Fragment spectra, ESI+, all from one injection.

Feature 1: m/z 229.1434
#1 {211.133, 100} [C12H19O3+ loss of H2O]
#2 {175.112, 28} [C12H15O+ loss of 3 H2O]
#3 {165.128, 36} [C11H17O+ loss of CH2O2 + H2O]
#4 {151.075, 24} [C9H11O2+ loss of C3H10O2]
#5 {147.117, 65} [C11H15+ loss of CH6O4]
#6 {139.075, 25} [C8H11O2+ loss of C4H10O2]
#7 {135.080, 23} [C9H11O+ loss of C3H10O3]
#8 {123.117, 16} [C9H15+ loss of C3H6O4]
#9 {123.080, 27} [C8H11O+ loss of C4H10O3]
#10 {121.101, 21} [C9H13+ loss of C3H8O4]
#11 {119.086, 23} [C9H11+ loss of C3H10O4]
#12 {107.085, 67} [C8H11+ loss of C4H10O4]
#13 {105.070, 24} [C8H9+ loss of C4H12O4]
#14 {95.085, 57} [C7H11+ loss of C5H10O4]
#15 {93.070, 56} [C7H9+ loss of C5H12O4]
#16 {81.070, 42} [C6H9+ loss of C6H12O4]
#17 {79.054, 18} [C6H7+ loss of C6H14O4]
#18 {57.034, 20} [C3H5O+ loss of C9H16O3]
Result: Likely formula C12H20O4 ([M+H]+, ion C12H21O4+). RT 48 s.
Chance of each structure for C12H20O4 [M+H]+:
- 3-(5,6-dihydroxyheptyl)-4-methyl-2H-furan-5-one, CC1=C(CCCCC(O)C(C)O)COC1=O 0.32
- not listed 0.68

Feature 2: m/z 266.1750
#1 {266.175, 31} [C15H24NO3+ (precursor)]
#2 {248.165, 20} [C15H22NO2+ loss of H2O]
#3 {230.154, 3}
#4 {222.149, 3}
#5 {197.117, 5} [C11H17O3+ loss of C4H7N]
#6 {180.102, 11} [C10H14NO2+ loss of C5H10O]
#7 {179.107, 3}
#8 {168.101, 1}
#9 {159.102, 4}
#10 {152.071, 6} [C8H10NO2+ loss of C7H14O]
#11 {151.112, 2}
#12 {141.091, 6} [C8H13O2+ loss of C7H11NO]
#13 {133.101, 2}
#14 {123.080, 11} [C8H11O+ loss of C7H13NO2]
#15 {96.044, 39} [C5H6NO+ loss of C10H18O2]
#16 {95.085, 40} [C7H11+ loss of C8H13NO3]
#17 {81.070, 4} [C6H9+ loss of C9H15NO3]
#18 {70.065, 100} [C4H8N+ loss of C11H16O3]
Result: Ion formula C15H24NO3+; adduct and structure open. Class: Organooxygen compounds. RT 54 s.
Chance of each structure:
- CC(C(=O)CCCCC(O)C(C)O)C(=O)N1C=CCC1 as [M+H-H2O]+ 0.30
- CC(=O)CCCCCC(=O)C(C)C(=O)N1C=CCC1 as [M+H]+ (in silico) 0.07
- CC(C(=O)CCCCC1OC1C)C(=O)N1C=CCC1 as [M+H]+ (in silico) 0.03
- not listed 0.60

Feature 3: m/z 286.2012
#1 {286.201, 38} [C15H28NO4+ (precursor)]
#2 {268.191, 6} [C15H26NO3+ loss of H2O]
#3 {250.181, 3}
#4 {181.122, 4} [C11H17O2+ loss of C4H11NO2]
#5 {163.112, 6}
#6 {135.117, 2}
#7 {126.091, 98} [C7H12NO+ loss of C8H16O3]
#8 {107.086, 3}
#9 {105.070, 2}
#10 {81.070, 3}
#11 {72.081, 2}
#12 {71.049, 2}
#13 {70.065, 100} [C4H8N+]
#14 {61.893, 1}
#15 {54.050, 1}
Result: Ion formula C15H28NO4+; adduct and structure open. RT 54 s.

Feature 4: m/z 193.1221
#1 {193.122, 88} [C12H17O2+ (precursor)]
#2 {175.112, 71} [C12H15O+ loss of H2O]
#3 {165.127, 22} [C11H17O+ loss of CO]
#4 {151.075, 23} [C9H11O2+ loss of C3H6]
#5 {147.117, 100} [C11H15+ loss of CH2O2]
#6 {139.075, 65} [C8H11O2+ loss of C4H6]
#7 {133.101, 15} [C10H13+ loss of C2H4O2]
#8 {123.080, 18} [C8H11O+ loss of C4H6O]
#9 {121.065, 14} [C8H9O+ loss of C4H8O]
#10 {119.085, 54} [C9H11+ loss of C3H6O2]
#11 {107.086, 42} [C8H11+ loss of C4H6O2]
#12 {105.070, 55} [C8H9+ loss of C4H8O2]
#13 {95.085, 20} [C7H11+ loss of C5H6O2]
#14 {93.070, 35} [C7H9+ loss of C5H8O2]
#15 {91.054, 21} [C7H7+ loss of C5H10O2]
#16 {83.086, 14} [C6H11+ loss of C6H6O2]
#17 {81.070, 25} [C6H9+ loss of C6H8O2]
#18 {55.055, 47} [C4H7+ loss of C8H10O2]
Result: Ion formula C12H17O2+; adduct and structure open. RT 56 s.
Chance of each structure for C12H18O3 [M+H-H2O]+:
- Jasmonic acid, CCC=CCC1C(=O)CCC1CC(=O)O 0.14
- not listed 0.86

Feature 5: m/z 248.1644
#1 {248.164, 33} [C15H22NO2+ (precursor)]
#2 {230.155, 6} [C15H20NO+ loss of H2O]
#3 {187.960, 8}
#4 {180.102, 49} [C10H14NO2+ loss of C5H8]
#5 {179.106, 6} [C11H15O2+ loss of C4H7N]
#6 {178.086, 3}
#7 {168.102, 4}
#8 {152.070, 22} [C8H10NO2+ loss of C7H12]
#9 {133.101, 5} [C10H13+ loss of C5H9NO2]
#10 {123.080, 39} [C8H11O+ loss of C7H11NO]
#11 {107.086, 4}
#12 {96.044, 100} [C5H6NO+ loss of C10H16O]
#13 {95.085, 31} [C7H11+ loss of C8H11NO2]
#14 {81.070, 32} [C6H9+ loss of C9H13NO2]
#15 {79.054, 4}
#16 {70.065, 51} [C4H8N+ loss of C11H14O2]
#17 {68.050, 4}
#18 {67.055, 4}
Result: Ion formula C15H22NO2+; adduct and structure open. RT 58 s.

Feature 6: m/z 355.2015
#1 {355.202, 100} [C21H27N2O3+ (precursor)]
#2 {338.175, 1} [C21H24NO3+ loss of NH3]
#3 {326.175, 1} [C20H24NO3+ loss of CH3N]
#4 {294.148, 1} [C19H20NO2+ loss of C2H7NO]
#5 {224.128, 6} [C12H18NO3+ loss of C9H9N]
#6 {212.128, 34} [C11H18NO3+ loss of C10H9N]
#7 {194.117, 2} [C11H16NO2+ loss of C10H11NO]
#8 {180.102, 2} [C10H14NO2+ loss of C11H13NO]
#9 {162.091, 2} [C10H12NO+ loss of C11H15NO2]
#10 {158.096, 1} [C11H12N+ loss of C10H15NO3]
#11 {144.081, 94} [C10H10N+]
#12 {134.097, 2} [C9H12N+]
#13 {130.065, 1} [C9H8N+ indolylmethyl (quinolinium)]
#14 {117.070, 1} [C9H9+]
Result: Putatively Yohimbine (C21H26N2O3, [M+H]+): O=C(OC)C1C(O)CCC2CN3CCc4c([nH]c5ccccc45)C3CC21. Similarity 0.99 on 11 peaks. RT 83 s.

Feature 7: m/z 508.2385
#1 {433.078, 3}
#2 {167.107, 73} [C10H15O2+]
#3 {163.060, 10} [C6H11O5+]
#4 {149.096, 76} [C10H13O+]
#5 {145.049, 55} [C6H9O4+]
#6 {127.039, 35} [C6H7O3+]
#7 {121.101, 9} [C9H13+]
#8 {109.028, 8} [C6H5O2+]
#9 {97.029, 24} [C5H5O2+]
#10 {91.039, 10} [C3H7O3+]
#11 {85.029, 100} [C4H5O2+]
#12 {83.932, 2}
#13 {81.034, 4}
#14 {69.034, 9} [C4H5O+]
#15 {62.069, 2}
#16 {61.029, 3}
#17 {51.081, 2}
Result: Likely formula C22H34O12 ([M+NH4]+, ion C22H38NO12+). RT 86 s.
Chance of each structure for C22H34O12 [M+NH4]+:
- jasminoside R, CC1=C(C(=O)OC2OC(COC3OC(CO)C(O)C(O)C3O)C(O)C(O)C2O)C(C)(C)CC=C1 0.20
- CCC=CCC=CC=CC(=O)OC1OC(CO)C(O)C(O)C1OC1OC(CO)C(O)C(O)C1O 0.06
- not listed 0.74

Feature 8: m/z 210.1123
#1 {210.112, 100} [C11H16NO3+ (precursor)]
#2 {192.102, 63} [C11H14NO2+ loss of H2O]
#3 {181.073, 9} [C9H11NO3+•]
#4 {166.123, 53} [C10H16NO+ loss of CO2]
#5 {166.086, 8} [C9H12NO2+ loss of C2H4O]
#6 {164.107, 6}
#7 {149.096, 45} [C10H13O+ loss of CH3NO2]
#8 {148.112, 72} [C10H14N+ loss of CH2O3]
#9 {138.128, 13}
#10 {137.096, 15} [C9H13O+ loss of C2H3NO2]
#11 {137.084, 9}
#12 {131.085, 14} [C10H11+ loss of CH5NO3]
#13 {121.101, 6}
#14 {121.065, 5}
#15 {120.081, 5} [C8H10N+ loss of C3H6O3]
#16 {105.070, 8}
#17 {93.070, 9}
#18 {79.054, 5}
Result: [M+H]+ of C11H15NO3; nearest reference CCC1C2=CCCN3C(=O)OC(C1O)C23, or a close isomer. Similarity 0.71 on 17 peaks. RT 94 s.

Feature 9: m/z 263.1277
#1 {263.128, 100} [C15H19O4+ (precursor)]
#2 {245.117, 32} [C15H17O3+ loss of H2O]
#3 {227.107, 12} [C15H15O2+ loss of 2 H2O]
#4 {215.107, 19} [C14H15O2+ loss of CH4O2]
#5 {207.102, 5} [C12H15O3+ loss of C3H4O]
#6 {187.075, 64} [C12H11O2+ loss of C3H8O2]
#7 {183.116, 10} [C14H15+ loss of CH4O4]
#8 {177.091, 7} [C11H13O2+ loss of C4H6O2]
#9 {175.075, 7} [C11H11O2+ loss of C4H8O2]
#10 {159.080, 13} [C11H11O+ loss of C4H8O3]
#11 {155.086, 6} [C12H11+ loss of C3H8O4]
#12 {149.060, 6} [C9H9O2+ loss of C6H10O2]
#13 {143.085, 17} [C11H11+ loss of C4H8O4]
#14 {141.069, 7} [C11H9+ loss of C4H10O4]
#15 {135.044, 11} [C8H7O2+ loss of C7H12O2]
#16 {131.086, 17} [C10H11+ loss of C5H8O4]
#17 {87.044, 15} [C4H7O2+ loss of C11H12O2]
#18 {59.050, 37} [C3H7O+]
Result: Ion formula C15H19O4+; adduct and structure open. RT 98 s.
Chance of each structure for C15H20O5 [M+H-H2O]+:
- CC1(c2ccc(C(=O)O)cc2)CCC(C(C)(O)CO)O1 0.18
- not listed 0.82

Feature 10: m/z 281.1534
#1 {281.154, 12} [C19H21O2+ (precursor)]
#2 {258.957, 2}
#3 {187.112, 49} [C13H15O+ loss of C6H6O]
#4 {173.096, 4} [C12H13O+ loss of C7H8O]
#5 {161.096, 9} [C11H13O+ loss of C8H8O]
#6 {159.117, 2}
#7 {159.080, 2}
#8 {148.106, 2}
#9 {147.080, 51} [C10H11O+ loss of C9H10O]
#10 {145.065, 4}
#11 {133.065, 80} [C9H9O+ loss of C10H12O]
#12 {121.065, 10} [C8H9O+ loss of C11H12O]
#13 {107.049, 100} [C7H7O+ loss of C12H14O]
#14 {105.070, 2}
#15 {100.985, 2}
Result: Ion formula C19H21O2+; adduct and structure open. RT 109 s.

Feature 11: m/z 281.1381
#1 {263.127, 18} [C15H19O4+ loss of H2O]
#2 {245.117, 26} [C15H17O3+ loss of 2 H2O]
#3 {227.107, 21} [C15H15O2+ loss of 3 H2O]
#4 {217.122, 21} [C14H17O2+ loss of CH2O2 + H2O]
#5 {203.107, 100} [C13H15O2+ loss of C2H6O3]
#6 {199.111, 27} [C14H15O+ loss of CH6O4]
#7 {187.112, 33} [C13H15O+ loss of C2H6O4]
#8 {175.111, 26} [C12H15O+ loss of C3H6O4]
#9 {171.116, 15} [C13H15+ loss of C2H6O5]
#10 {161.096, 14} [C11H13O+ loss of C4H8O4]
#11 {157.101, 24} [C12H13+ loss of C3H8O5]
#12 {147.080, 42} [C10H11O+ loss of C5H10O4]
#13 {133.101, 9} [C10H13+ loss of C5H8O5]
#14 {133.065, 58} [C9H9O+ loss of C6H12O4]
#15 {121.065, 11} [C8H9O+ loss of C7H12O4]
#16 {119.085, 10} [C9H11+ loss of C6H10O5]
#17 {107.049, 81} [C7H7O+ loss of C8H14O4]
#18 {99.044, 15} [C5H7O2+ loss of C10H14O3]
Result: Ion formula C15H21O5+; adduct and structure open. RT 116 s.

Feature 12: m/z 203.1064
#1 {203.106, 100} [C13H15O2+ (precursor)]
#2 {185.096, 6} [C13H13O+ loss of H2O]
#3 {175.112, 36} [C12H15O+ loss of CO]
#4 {161.096, 6} [C11H13O+ loss of C2H2O]
#5 {157.101, 23} [C12H13+ loss of CH2O2]
#6 {147.117, 8} [C11H15+ loss of C2O2]
#7 {147.080, 7} [C10H11O+ loss of C3H4O]
#8 {143.085, 14} [C11H11+ loss of C2H4O2]
#9 {142.078, 5} [C11H10+•]
#10 {133.101, 26} [C10H13+ loss of C3H2O2]
#11 {133.065, 7} [C9H9O+ loss of C4H6O]
#12 {131.085, 9} [C10H11+ loss of C3H4O2]
#13 {129.070, 5} [C10H9+ loss of C3H6O2]
#14 {119.085, 9} [C9H11+ loss of C4H4O2]
#15 {117.070, 3} [C9H9+ loss of C4H6O2]
#16 {105.070, 16} [C8H9+ loss of C5H6O2]
#17 {93.070, 4} [C7H9+ loss of C6H6O2]
#18 {91.054, 5} [C7H7+ loss of C6H8O2]
Result: Ion formula C13H15O2+; adduct and structure open. May be an in-source fragment of scan 11. RT 117 s.

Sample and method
Instrument: Q Exactive
Preparation in this study: Natural product library plates analysed by LC-MS/MS, Q Exactive, positive ionisation mode.
Material: natural product library plate
Method: Q Exactive, positive mode
Data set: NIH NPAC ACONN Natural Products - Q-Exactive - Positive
Keywords: Natural Products
